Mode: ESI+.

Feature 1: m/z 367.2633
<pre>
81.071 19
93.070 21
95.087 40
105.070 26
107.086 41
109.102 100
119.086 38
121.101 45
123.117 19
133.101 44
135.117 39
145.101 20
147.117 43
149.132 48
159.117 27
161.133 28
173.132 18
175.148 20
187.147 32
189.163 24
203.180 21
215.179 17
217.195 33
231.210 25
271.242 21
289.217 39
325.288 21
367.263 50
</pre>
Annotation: The ion is C25H35O2+. Estimated probability 0.91. It comes off at 723 s.
Assigned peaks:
- 289.217 C19H29O2+
- 271.242 C20H31+
- 231.210 C17H27+
- 217.195 C16H25+
- 215.179 C16H23+
- 203.180 C15H23+
- 189.163 C14H21+
- 187.147 C14H19+
- 175.148 C13H19+
- 173.132 C13H17+
- 161.133 C12H17+
- 159.117 C12H15+
- 149.132 C11H17+
- 147.117 C11H15+
- 145.101 C11H13+
- 133.101 C10H13+
- 119.086 C9H11+
- 109.102 C8H13+
- 107.086 C8H11+
- 105.070 C8H9+
- 95.087 C7H11+
- 93.070 C7H9+
- 81.071 C6H9+

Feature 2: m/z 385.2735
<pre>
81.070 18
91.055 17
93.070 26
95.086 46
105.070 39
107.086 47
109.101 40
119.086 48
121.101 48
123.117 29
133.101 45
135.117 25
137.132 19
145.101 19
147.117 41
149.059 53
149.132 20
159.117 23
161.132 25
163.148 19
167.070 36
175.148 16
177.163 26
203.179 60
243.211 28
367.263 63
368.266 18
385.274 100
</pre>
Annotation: The ion is C25H37O3+. Class: Prenol lipids. Estimated probability 1.00. It comes off at 727 s.
Assigned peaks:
- 385.274 precursor
- 367.263 C25H35O2+
- 243.211 C18H27+
- 203.179 C15H23+
- 177.163 C13H21+
- 175.148 C13H19+
- 167.070 C9H11O3+
- 163.148 C12H19+
- 161.132 C12H17+
- 159.117 C12H15+
- 149.132 C11H17+
- 149.059 C9H9O2+
- 147.117 C11H15+
- 145.101 C11H13+
- 133.101 C10H13+
- 119.086 C9H11+
- 109.101 C8H13+
- 107.086 C8H11+
- 105.070 C8H9+
- 95.086 C7H11+
- 93.070 C7H9+
- 91.055 C7H7+
- 81.070 C6H9+

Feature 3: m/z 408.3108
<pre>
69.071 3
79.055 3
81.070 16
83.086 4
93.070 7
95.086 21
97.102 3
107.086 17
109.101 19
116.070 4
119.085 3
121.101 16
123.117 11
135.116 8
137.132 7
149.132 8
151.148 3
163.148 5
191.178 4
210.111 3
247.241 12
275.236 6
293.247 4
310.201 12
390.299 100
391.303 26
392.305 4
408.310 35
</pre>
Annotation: Likely formula C24H41NO4 ([M+H]+, ion C24H42NO4+). Estimated probability 0.84. It comes off at 729 s.
Assigned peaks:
- 408.310 precursor
- 390.299 C24H40NO3+
- 310.201 C17H28NO4+
- 275.236 C19H31O+
- 247.241 C18H31+
- 163.148 C12H19+
- 149.132 C11H17+
- 109.101 C8H13+
- 107.086 C8H11+
- 95.086 C7H11+
- 93.070 C7H9+
- 83.086 C6H11+
- 81.070 C6H9+

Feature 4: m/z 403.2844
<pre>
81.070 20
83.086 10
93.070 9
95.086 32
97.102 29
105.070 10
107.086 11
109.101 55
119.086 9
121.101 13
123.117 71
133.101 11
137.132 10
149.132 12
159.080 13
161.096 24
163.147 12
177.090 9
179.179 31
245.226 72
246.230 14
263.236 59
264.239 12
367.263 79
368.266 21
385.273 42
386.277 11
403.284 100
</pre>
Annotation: The ion is C25H39O4+. Estimated probability 1.00. It comes off at 734 s.
Assigned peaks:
- 403.284 precursor
- 385.273 C25H37O3+
- 367.263 C25H35O2+
- 263.236 C18H31O+
- 245.226 C18H29+
- 179.179 C13H23+
- 177.090 C11H13O2+
- 163.147 C12H19+
- 161.096 C11H13O+
- 159.080 C11H11O+
- 149.132 C11H17+
- 133.101 C10H13+
- 119.086 C9H11+
- 109.101 C8H13+
- 107.086 C8H11+
- 105.070 C8H9+
- 97.102 C7H13+
- 95.086 C7H11+
- 93.070 C7H9+
- 83.086 C6H11+
- 81.070 C6H9+

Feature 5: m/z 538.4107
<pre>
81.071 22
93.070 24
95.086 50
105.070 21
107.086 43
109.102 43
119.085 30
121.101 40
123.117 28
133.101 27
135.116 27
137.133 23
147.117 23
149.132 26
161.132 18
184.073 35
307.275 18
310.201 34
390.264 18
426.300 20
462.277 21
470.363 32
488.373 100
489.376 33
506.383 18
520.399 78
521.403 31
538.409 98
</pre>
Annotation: Level 4: C31H55NO6 | [M+H]+. It comes off at 736 s.
Assigned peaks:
- 538.409 precursor
- 520.399 C31H54NO5+
- 506.383 C30H52NO5+
- 488.373 C30H50NO4+
- 470.363 C30H48NO3+
- 310.201 C17H28NO4+
- 161.132 C12H17+
- 149.132 C11H17+
- 147.117 C11H15+
- 133.101 C10H13+
- 119.085 C9H11+
- 109.102 C8H13+
- 107.086 C8H11+
- 105.070 C8H9+
- 95.086 C7H11+
- 93.070 C7H9+
- 81.071 C6H9+

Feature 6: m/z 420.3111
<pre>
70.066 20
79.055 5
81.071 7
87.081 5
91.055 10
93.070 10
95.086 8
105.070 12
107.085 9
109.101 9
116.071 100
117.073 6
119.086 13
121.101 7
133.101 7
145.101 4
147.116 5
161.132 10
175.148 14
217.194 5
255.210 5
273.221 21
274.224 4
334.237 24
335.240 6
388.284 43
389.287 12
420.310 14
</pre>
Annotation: Likely formula C25H41NO4 ([M+H]+, ion C25H42NO4+). Estimated probability 0.92. It comes off at 741 s.
Assigned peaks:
- 420.310 precursor
- 388.284 C24H38NO3+
- 334.237 C20H32NO3+
- 273.221 C19H29O+
- 255.210 C19H27+
- 217.194 C16H25+
- 175.148 C13H19+
- 161.132 C12H17+
- 147.116 C11H15+
- 145.101 C11H13+
- 133.101 C10H13+
- 119.086 C9H11+
- 116.071 C5H10NO2+
- 109.101 C8H13+
- 107.085 C8H11+
- 105.070 C8H9+
- 95.086 C7H11+
- 93.070 C7H9+
- 91.055 C7H7+
- 87.081 C5H11O+
- 81.071 C6H9+
- 79.055 C6H7+
- 70.066 C4H8N+

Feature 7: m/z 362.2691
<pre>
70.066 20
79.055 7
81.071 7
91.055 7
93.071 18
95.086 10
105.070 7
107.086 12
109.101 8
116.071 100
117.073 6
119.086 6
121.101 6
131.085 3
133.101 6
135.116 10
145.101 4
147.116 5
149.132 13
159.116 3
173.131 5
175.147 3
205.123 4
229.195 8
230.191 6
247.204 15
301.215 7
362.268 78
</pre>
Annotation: Likely formula C22H35NO3 ([M+H]+, ion C22H36NO3+). Estimated probability 0.83. It comes off at 741 s.
Assigned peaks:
- 362.268 precursor
- 301.215 C20H29O2+
- 247.204 C17H27O+
- 230.191 C16H24N+
- 229.195 C17H25+
- 205.123 C13H17O2+
- 173.131 C13H17+
- 149.132 C11H17+
- 147.116 C11H15+
- 133.101 C10H13+
- 119.086 C9H11+
- 116.071 C5H10NO2+
- 109.101 C8H13+
- 107.086 C8H11+
- 105.070 C8H9+
- 95.086 C7H11+
- 93.071 C7H9+
- 91.055 C7H7+
- 81.071 C6H9+
- 79.055 C6H7+
- 70.066 C4H8N+

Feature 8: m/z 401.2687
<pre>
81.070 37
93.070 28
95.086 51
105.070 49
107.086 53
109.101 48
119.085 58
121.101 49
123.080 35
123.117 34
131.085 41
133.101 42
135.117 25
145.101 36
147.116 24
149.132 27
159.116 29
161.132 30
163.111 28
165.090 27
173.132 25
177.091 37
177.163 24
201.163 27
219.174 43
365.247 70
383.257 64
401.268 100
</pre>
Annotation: The ion is C25H37O4+. Estimated probability 1.00. It comes off at 744 s.
Assigned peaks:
- 401.268 precursor
- 383.257 C25H35O3+
- 365.247 C25H33O2+
- 219.174 C15H23O+
- 201.163 C15H21+
- 177.163 C13H21+
- 177.091 C11H13O2+
- 173.132 C13H17+
- 165.090 C10H13O2+
- 163.111 C11H15O+
- 161.132 C12H17+
- 159.116 C12H15+
- 149.132 C11H17+
- 147.116 C11H15+
- 145.101 C11H13+
- 133.101 C10H13+
- 131.085 C10H11+
- 123.080 C8H11O+
- 119.085 C9H11+
- 109.101 C8H13+
- 107.086 C8H11+
- 105.070 C8H9+
- 95.086 C7H11+
- 93.070 C7H9+
- 81.070 C6H9+

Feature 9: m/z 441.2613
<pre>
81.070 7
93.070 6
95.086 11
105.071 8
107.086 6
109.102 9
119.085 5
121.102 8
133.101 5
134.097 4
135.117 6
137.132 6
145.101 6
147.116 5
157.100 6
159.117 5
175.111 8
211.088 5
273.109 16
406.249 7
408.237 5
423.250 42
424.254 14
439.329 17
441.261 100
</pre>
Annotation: The ion is C25H38NaO5+. Class: Prenol lipids. Another ion of the same compound would help confirm this. Estimated probability 0.98. It comes off at 747 s.
Assigned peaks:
- 441.261 precursor
- 423.250 C25H36NaO4+
- 273.109 C14H18NaO4+
- 175.111 C12H15O+
- 159.117 C12H15+
- 147.116 C11H15+
- 145.101 C11H13+
- 133.101 C10H13+
- 119.085 C9H11+
- 109.102 C8H13+
- 107.086 C8H11+
- 105.071 C8H9+
- 95.086 C7H11+
- 93.070 C7H9+
- 81.070 C6H9+

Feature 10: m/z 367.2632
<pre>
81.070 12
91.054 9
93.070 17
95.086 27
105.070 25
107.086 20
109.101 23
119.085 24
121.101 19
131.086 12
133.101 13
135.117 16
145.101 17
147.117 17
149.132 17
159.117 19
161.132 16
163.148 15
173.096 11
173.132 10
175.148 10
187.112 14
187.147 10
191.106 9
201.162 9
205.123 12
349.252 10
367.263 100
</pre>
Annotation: The ion is C25H35O2+. Estimated probability 0.91. It comes off at 763 s.
Assigned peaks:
- 367.263 precursor
- 349.252 C25H33O+
- 205.123 C13H17O2+
- 201.162 C15H21+
- 191.106 C12H15O2+
- 187.147 C14H19+
- 187.112 C13H15O+
- 175.148 C13H19+
- 173.132 C13H17+
- 173.096 C12H13O+
- 163.148 C12H19+
- 161.132 C12H17+
- 159.117 C12H15+
- 149.132 C11H17+
- 147.117 C11H15+
- 145.101 C11H13+
- 133.101 C10H13+
- 131.086 C10H11+
- 119.085 C9H11+
- 109.101 C8H13+
- 107.086 C8H11+
- 105.070 C8H9+
- 95.086 C7H11+
- 93.070 C7H9+
- 91.054 C7H7+
- 81.070 C6H9+

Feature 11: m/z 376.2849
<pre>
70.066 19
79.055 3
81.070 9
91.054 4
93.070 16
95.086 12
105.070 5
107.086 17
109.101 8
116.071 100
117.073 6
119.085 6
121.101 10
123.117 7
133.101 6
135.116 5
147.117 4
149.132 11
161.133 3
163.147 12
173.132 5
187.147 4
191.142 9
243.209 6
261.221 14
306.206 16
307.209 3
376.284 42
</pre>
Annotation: Level 3: related to FA 18:3 amide of norvaline, with -H2 (-2.0157 Da). Likely C23H37NO3, observed as [M+H]+. The formula is firmer than the structure. It comes off at 765 s.
Assigned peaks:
- 376.284 precursor
- 261.221 C18H29O+
- 243.209 C18H27+
- 187.147 C14H19+
- 173.132 C13H17+
- 163.147 C12H19+
- 161.133 C12H17+
- 149.132 C11H17+
- 147.117 C11H15+
- 133.101 C10H13+
- 119.085 C9H11+
- 116.071 C5H10NO2+
- 109.101 C8H13+
- 107.086 C8H11+
- 105.070 C8H9+
- 95.086 C7H11+
- 93.070 C7H9+
- 91.054 C7H7+
- 81.070 C6H9+
- 79.055 C6H7+
- 70.066 C4H8N+

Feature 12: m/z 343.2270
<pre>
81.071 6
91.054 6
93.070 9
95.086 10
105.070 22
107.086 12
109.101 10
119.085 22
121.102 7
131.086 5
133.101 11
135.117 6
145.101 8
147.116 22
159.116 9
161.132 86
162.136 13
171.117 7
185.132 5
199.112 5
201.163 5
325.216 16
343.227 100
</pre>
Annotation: The ion is C22H31O3+. Estimated probability 0.99. It comes off at 767 s.
Assigned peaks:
- 343.227 precursor
- 325.216 C22H29O2+
- 201.163 C15H21+
- 199.112 C14H15O+
- 185.132 C14H17+
- 171.117 C13H15+
- 161.132 C12H17+
- 159.116 C12H15+
- 147.116 C11H15+
- 145.101 C11H13+
- 133.101 C10H13+
- 131.086 C10H11+
- 119.085 C9H11+
- 109.101 C8H13+
- 107.086 C8H11+
- 105.070 C8H9+
- 95.086 C7H11+
- 93.070 C7H9+
- 91.054 C7H7+
- 81.071 C6H9+

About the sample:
Species: Tethya (sponge)
This injection: setting: Solomon Islands; method: C18 reversed phase, positive ESI, Bruker ImpactII Qq-TOF; material: frozen sponge tissue; extract: dichloromethane-methanol (1:1)
Dataset: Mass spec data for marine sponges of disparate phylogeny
